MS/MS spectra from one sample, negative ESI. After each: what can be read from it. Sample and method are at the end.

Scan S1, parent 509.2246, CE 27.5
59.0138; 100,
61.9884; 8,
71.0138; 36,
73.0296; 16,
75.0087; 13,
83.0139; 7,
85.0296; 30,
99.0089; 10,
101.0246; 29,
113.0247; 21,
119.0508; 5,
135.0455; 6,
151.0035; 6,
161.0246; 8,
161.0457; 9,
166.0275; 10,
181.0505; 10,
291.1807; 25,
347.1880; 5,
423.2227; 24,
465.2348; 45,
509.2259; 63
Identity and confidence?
Composition C22H37O13-; not identified further.
Fragment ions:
59.0138 C2H3O2-
71.0138 C3H3O2-
73.0296 C3H5O2-
75.0087 C2H3O3-
83.0139 C4H3O2-
85.0296 C4H5O2-
99.0089 C4H3O3-
101.0246 C4H5O3-
113.0247 C5H5O3-
119.0508 C8H7O-
135.0455 C8H7O2-
161.0246 C9H5O3-
161.0457 C6H9O5-
166.0275 C8H6O4-•
181.0505 C9H9O4-
291.1807 C14H27O6-
347.1880 C20H27O5-
423.2227 C19H35O10-
465.2348 C21H37O11-
509.2259 C22H37O13- (precursor)

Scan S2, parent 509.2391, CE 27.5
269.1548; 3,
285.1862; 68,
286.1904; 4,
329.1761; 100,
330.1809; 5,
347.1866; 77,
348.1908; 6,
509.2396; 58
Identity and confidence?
Likely formula C26H38O10 ([M-H]-, ion C26H37O10-). Likely class: Prenol lipids.
Fragment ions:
285.1862 C19H25O2-
329.1761 C20H25O4-
347.1866 C20H27O5-
509.2396 C26H37O10- (precursor)

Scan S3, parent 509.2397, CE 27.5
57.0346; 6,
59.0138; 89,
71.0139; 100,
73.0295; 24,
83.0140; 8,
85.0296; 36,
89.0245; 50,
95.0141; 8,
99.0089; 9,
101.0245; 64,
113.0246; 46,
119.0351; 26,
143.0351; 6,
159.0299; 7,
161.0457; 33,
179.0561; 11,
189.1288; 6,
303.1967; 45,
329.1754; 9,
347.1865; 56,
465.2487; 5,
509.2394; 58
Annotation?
Level 3: related to the [M-H]- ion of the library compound, CC(C)=CCc1cc(OC2OC(CO)C(O)C(O)C2O)cc(CC=C(C)C)c1C(O)C(=O)O, with +C2H4O (+44.0262 Da). Likely C26H38O10, observed as [M-H]-. The scaffold is a hypothesis.
Fragment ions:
57.0346 C3H5O-
59.0138 C2H3O2-
71.0139 C3H3O2-
73.0295 C3H5O2-
83.0140 C4H3O2-
85.0296 C4H5O2-
89.0245 C3H5O3-
95.0141 C5H3O2-
101.0245 C4H5O3-
113.0246 C5H5O3-
119.0351 C4H7O4-
143.0351 C6H7O4-
179.0561 C6H11O6-
303.1967 C19H27O3-
329.1754 C20H25O4-
347.1865 C20H27O5-
509.2394 C26H37O10- (precursor)

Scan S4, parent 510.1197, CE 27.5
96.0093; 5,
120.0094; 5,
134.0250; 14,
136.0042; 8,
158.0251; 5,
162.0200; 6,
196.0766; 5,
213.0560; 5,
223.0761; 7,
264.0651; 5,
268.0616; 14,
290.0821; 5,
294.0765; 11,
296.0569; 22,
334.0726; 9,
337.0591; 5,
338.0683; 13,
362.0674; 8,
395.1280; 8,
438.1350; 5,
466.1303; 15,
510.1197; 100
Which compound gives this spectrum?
Precursor ion composition C29H20NO8-; no structure assigned.
Fragment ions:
96.0093 C4H2NO2-
134.0250 C7H4NO2-
196.0766 C13H10NO-
213.0560 C13H9O3-
223.0761 C15H11O2-
264.0651 C13H12O6-•
268.0616 C15H10NO4-
290.0821 C18H12NO3-
296.0569 C16H10NO5-
334.0726 C19H12NO5-
337.0591 C18H11NO6-•
338.0683 C18H12NO6-
362.0674 C20H12NO6-
395.1280 C26H19O4-
438.1350 C27H20NO5-
466.1303 C28H20NO6-
510.1197 C29H20NO8- (precursor)

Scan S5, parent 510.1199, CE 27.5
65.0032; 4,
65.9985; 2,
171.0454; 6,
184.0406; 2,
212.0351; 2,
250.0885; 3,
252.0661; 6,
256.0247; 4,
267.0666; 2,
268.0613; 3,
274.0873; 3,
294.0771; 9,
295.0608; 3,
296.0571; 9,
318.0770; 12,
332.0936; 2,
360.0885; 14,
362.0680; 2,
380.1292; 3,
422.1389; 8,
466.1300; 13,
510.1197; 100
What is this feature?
Tentative composition C29H20NO8-.
Fragment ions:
65.0032 C4HO-
65.9985 C3NO-
171.0454 C11H7O2-
184.0406 C11H6NO2-
250.0885 C16H12NO2-
252.0661 C15H10NO3-
267.0666 C16H11O4-
268.0613 C15H10NO4-
274.0873 C18H12NO2-
294.0771 C17H12NO4-
295.0608 C17H11O5-
296.0571 C16H10NO5-
318.0770 C19H12NO4-
332.0936 C20H14NO4-
360.0885 C21H14NO5-
362.0680 C20H12NO6-
380.1292 C25H18NO3-
422.1389 C27H20NO4-
466.1300 C28H20NO6-
510.1197 C29H20NO8- (precursor)

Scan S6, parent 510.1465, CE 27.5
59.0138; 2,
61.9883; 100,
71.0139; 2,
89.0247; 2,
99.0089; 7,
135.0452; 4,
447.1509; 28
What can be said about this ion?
Formula only (level 4): ion C19H28NO15-; adduct uncertain.
Fragment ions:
99.0089 C4H3O3-

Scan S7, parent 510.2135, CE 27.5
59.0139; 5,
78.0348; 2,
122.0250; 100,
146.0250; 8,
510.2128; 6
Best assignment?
Likely formula C28H33NO8 ([M-H]-, ion C28H32NO8-).
Fragment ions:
59.0139 C2H3O2-
122.0250 C6H4NO2-
510.2128 C28H32NO8- (precursor)

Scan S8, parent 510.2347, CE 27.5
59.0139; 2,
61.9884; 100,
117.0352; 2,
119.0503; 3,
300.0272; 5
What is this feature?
Level 4: C25H36NO10-.

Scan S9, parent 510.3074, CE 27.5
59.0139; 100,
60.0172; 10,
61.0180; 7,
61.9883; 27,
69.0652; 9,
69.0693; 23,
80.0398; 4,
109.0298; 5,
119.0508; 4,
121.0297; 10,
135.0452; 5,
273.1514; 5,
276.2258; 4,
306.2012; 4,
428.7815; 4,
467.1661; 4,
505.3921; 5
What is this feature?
Composition C27H44NO8-; not identified further.
Fragment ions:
59.0139 C2H3O2-
109.0298 C6H5O2-
119.0508 C8H7O-
121.0297 C7H5O2-
135.0452 C8H7O2-

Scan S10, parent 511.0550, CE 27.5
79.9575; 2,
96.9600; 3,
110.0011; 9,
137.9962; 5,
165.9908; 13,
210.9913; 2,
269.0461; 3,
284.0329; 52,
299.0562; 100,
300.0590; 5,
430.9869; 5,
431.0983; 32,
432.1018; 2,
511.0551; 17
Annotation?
Likely formula C21H20O13S ([M-H]-, ion C21H19O13S-). Likely class: Flavonoids.
Fragment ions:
284.0329 C15H8O6-•
299.0562 C16H11O6-
431.0983 C21H19O10-
511.0551 C21H19O13S- (precursor)

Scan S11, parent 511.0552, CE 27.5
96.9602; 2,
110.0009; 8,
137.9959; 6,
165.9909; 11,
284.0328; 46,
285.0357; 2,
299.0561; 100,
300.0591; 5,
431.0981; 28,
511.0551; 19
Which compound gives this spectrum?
Likely formula C21H20O13S ([M-H]-, ion C21H19O13S-).
Fragment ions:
284.0328 C15H8O6-•
299.0561 C16H11O6-
431.0981 C21H19O10-
511.0551 C21H19O13S- (precursor)

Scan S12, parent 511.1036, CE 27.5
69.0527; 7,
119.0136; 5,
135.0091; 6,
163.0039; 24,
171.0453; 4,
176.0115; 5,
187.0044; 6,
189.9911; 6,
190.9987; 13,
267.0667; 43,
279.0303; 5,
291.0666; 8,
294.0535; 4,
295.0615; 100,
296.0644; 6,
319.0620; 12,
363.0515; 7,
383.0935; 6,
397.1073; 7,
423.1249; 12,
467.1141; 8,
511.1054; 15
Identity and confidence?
Likely formula C29H20O9 ([M-H]-, ion C29H19O9-).
Fragment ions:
171.0453 C11H7O2-
267.0667 C16H11O4-
291.0666 C18H11O4-
295.0615 C17H11O5-
319.0620 C19H11O5-
363.0515 C20H11O7-
383.0935 C24H15O5-
397.1073 C25H17O5-
423.1249 C27H19O5-
467.1141 C28H19O7-
511.1054 C29H19O9- (precursor)

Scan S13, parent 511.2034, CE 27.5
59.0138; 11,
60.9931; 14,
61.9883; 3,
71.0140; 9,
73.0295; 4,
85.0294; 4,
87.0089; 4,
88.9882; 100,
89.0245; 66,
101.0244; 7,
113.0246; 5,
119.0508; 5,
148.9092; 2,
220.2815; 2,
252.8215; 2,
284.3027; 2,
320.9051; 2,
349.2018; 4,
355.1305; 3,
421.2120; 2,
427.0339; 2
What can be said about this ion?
The ion is best explained as C21H35O14-.
Fragment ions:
59.0138 C2H3O2-
60.9931 CHO3-
71.0140 C3H3O2-
87.0089 C3H3O3-
88.9882 C2HO4-
89.0245 C3H5O3-
101.0244 C4H5O3-
113.0246 C5H5O3-
119.0508 C8H7O-

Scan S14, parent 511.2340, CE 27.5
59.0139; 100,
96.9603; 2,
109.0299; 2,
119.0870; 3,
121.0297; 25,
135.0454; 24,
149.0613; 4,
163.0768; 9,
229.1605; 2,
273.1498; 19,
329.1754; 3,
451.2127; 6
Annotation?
Tentative composition C29H35O8-.
Fragment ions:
59.0139 C2H3O2-
121.0297 C7H5O2-
135.0454 C8H7O2-
149.0613 C9H9O2-
163.0768 C10H11O2-
273.1498 C17H21O3-
451.2127 C27H31O6-

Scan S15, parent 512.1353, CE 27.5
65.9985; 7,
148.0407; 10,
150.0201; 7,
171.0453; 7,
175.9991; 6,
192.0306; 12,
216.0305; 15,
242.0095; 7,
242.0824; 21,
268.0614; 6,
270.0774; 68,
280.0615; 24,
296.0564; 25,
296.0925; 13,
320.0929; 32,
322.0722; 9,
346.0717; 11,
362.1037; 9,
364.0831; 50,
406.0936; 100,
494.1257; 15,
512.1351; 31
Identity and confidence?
Tentative composition C29H22NO8-.
Fragment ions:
65.9985 C3NO-
148.0407 C8H6NO2-
150.0201 C7H4NO3-
171.0453 C11H7O2-
192.0306 C9H6NO4-
216.0305 C11H6NO4-
242.0824 C14H12NO3-
268.0614 C15H10NO4-
270.0774 C15H12NO4-
280.0615 C16H10NO4-
296.0564 C16H10NO5-
296.0925 C17H14NO4-
320.0929 C19H14NO4-
322.0722 C18H12NO5-
346.0717 C20H12NO5-
362.1037 C21H16NO5-
364.0831 C20H14NO6-
406.0936 C22H16NO7-
494.1257 C29H20NO7-
512.1351 C29H22NO8- (precursor)

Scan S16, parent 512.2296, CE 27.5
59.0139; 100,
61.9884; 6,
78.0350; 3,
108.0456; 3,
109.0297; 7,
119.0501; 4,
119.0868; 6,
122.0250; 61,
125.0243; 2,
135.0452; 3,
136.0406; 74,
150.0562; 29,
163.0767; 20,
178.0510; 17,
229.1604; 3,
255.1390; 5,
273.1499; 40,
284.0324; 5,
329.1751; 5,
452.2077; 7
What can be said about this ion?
Composition C28H34NO8-; not identified further.
Fragment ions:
59.0139 C2H3O2-
109.0297 C6H5O2-
119.0501 C8H7O-
119.0868 C9H11-
122.0250 C6H4NO2-
136.0406 C7H6NO2-
150.0562 C8H8NO2-
163.0767 C10H11O2-
178.0510 C9H8NO3-
255.1390 C17H19O2-
273.1499 C17H21O3-
329.1751 C20H25O4-
452.2077 C26H30NO6-

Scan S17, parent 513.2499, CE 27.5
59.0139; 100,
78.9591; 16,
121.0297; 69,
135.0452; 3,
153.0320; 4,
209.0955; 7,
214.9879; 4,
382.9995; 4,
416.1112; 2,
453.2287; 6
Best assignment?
Composition C29H37O8-; not identified further.
Fragment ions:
59.0139 C2H3O2-
121.0297 C7H5O2-
453.2287 C27H33O6-

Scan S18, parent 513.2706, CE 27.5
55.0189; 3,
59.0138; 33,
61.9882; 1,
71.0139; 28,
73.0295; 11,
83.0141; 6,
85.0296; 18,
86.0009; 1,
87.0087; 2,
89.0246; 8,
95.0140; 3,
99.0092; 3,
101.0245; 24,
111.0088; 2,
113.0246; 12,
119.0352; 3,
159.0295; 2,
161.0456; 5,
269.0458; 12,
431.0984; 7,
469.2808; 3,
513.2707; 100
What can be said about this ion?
Likely formula C26H42O10 ([M-H]-, ion C26H41O10-).
Fragment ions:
55.0189 C3H3O-
59.0138 C2H3O2-
71.0139 C3H3O2-
73.0295 C3H5O2-
83.0141 C4H3O2-
85.0296 C4H5O2-
87.0087 C3H3O3-
89.0246 C3H5O3-
95.0140 C5H3O2-
99.0092 C4H3O3-
101.0245 C4H5O3-
111.0088 C5H3O3-
113.0246 C5H5O3-
119.0352 C4H7O4-
159.0295 C6H7O5-
161.0456 C6H9O5-
269.0458 C15H9O5-
469.2808 C25H41O8-
513.2707 C26H41O10- (precursor)

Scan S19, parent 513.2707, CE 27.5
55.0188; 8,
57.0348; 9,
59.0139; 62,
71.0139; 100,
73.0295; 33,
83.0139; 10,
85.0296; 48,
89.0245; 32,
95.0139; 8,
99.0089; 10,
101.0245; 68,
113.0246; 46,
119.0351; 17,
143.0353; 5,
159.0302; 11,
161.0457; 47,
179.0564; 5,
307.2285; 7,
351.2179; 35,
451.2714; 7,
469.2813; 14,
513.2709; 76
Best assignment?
Composition C26H41O10-; not identified further. Likely class: Prenol lipids.
Fragment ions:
55.0188 C3H3O-
57.0348 C3H5O-
59.0139 C2H3O2-
71.0139 C3H3O2-
73.0295 C3H5O2-
83.0139 C4H3O2-
85.0296 C4H5O2-
89.0245 C3H5O3-
95.0139 C5H3O2-
99.0089 C4H3O3-
101.0245 C4H5O3-
113.0246 C5H5O3-
119.0351 C4H7O4-
143.0353 C6H7O4-
159.0302 C6H7O5-
161.0457 C6H9O5-
179.0564 C6H11O6-
307.2285 C19H31O3-
351.2179 C20H31O5-
451.2714 C25H39O7-
469.2813 C25H41O8-
513.2709 C26H41O10- (precursor)

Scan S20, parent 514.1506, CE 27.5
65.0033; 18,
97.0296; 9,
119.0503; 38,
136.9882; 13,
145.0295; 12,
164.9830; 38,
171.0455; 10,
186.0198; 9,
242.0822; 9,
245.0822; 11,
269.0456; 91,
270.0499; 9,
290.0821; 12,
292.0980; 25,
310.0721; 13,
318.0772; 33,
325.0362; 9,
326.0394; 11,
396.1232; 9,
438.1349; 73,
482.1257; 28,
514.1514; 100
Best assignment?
Likely formula C29H25NO8 ([M-H]-, ion C29H24NO8-).
Fragment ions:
65.0033 C4HO-
97.0296 C5H5O2-
119.0503 C8H7O-
145.0295 C9H5O2-
171.0455 C11H7O2-
242.0822 C14H12NO3-
245.0822 C14H13O4-
269.0456 C15H9O5-
290.0821 C18H12NO3-
292.0980 C18H14NO3-
310.0721 C17H12NO5-
318.0772 C19H12NO4-
325.0362 C17H9O7-
438.1349 C27H20NO5-
482.1257 C28H20NO7-
514.1514 C29H24NO8- (precursor)

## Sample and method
Study organism: Scutellaria barbata
MS platform: Q Exactive
Data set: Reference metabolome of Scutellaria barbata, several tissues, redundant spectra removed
